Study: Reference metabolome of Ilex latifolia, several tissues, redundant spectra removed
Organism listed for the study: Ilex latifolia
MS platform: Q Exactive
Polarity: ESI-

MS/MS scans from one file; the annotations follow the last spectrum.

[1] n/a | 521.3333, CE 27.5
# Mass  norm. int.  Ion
521.333  999  C26H49O10- (precursor)
391.234  171  C19H35O8-
359.280  50  C20H39O5-
229.181  70  C13H25O3-
161.046  80  C6H9O5-
113.025  109  C5H5O3-
101.025  242  C4H5O3-
99.009  54  C4H3O3-
89.025  70  C3H5O3-
85.030  178  C4H5O2-
83.014  68  C4H3O2-
73.029  123  C3H5O2-
71.014  309  C3H3O2-
59.014  206  C2H3O2-
[2] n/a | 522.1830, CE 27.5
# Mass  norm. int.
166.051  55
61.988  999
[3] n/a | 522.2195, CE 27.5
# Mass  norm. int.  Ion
415.231  42
161.046  60  C6H9O5-
113.025  74  C5H5O3-
101.024  150  C4H5O3-
89.025  77  C3H5O3-
85.030  92  C4H5O2-
73.029  53  C3H5O2-
71.014  211  C3H3O2-
61.988  999
59.014  816  C2H3O2-
[4] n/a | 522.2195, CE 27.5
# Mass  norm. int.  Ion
61.988  999
59.014  384  C2H3O2-
[5] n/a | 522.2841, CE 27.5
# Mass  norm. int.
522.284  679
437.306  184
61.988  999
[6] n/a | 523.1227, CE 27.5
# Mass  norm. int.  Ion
463.218  288
289.072  224
235.061  999  C12H11O5-
137.025  196  C7H5O3-
113.025  123  C5H5O3-
111.009  149  C5H3O3-
101.025  181  C4H5O3-
96.960  160
93.035  121  C6H5O-
89.025  282  C3H5O3-
85.030  127  C4H5O2-
71.014  265  C3H3O2-
61.988  141
59.014  408  C2H3O2-
[7] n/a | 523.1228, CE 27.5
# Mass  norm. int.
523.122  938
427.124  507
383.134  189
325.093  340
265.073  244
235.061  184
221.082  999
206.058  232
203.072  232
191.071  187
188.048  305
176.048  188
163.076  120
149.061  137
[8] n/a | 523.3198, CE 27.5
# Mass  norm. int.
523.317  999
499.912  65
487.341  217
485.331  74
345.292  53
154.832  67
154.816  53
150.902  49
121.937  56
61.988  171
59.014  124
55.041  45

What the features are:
1 (521.3333): The ion is C26H49O10-.
2 (522.1830): Not annotated.
3 (522.2195): Formula only (level 4): ion C22H36NO13-; adduct uncertain.
4 (522.2195): Level 4: C22H36NO13-.
5 (522.2841): Not annotated.
6 (523.1227): The ion is C21H28ClO13-.
7 (523.1228): Not annotated.
8 (523.3198): Not annotated.
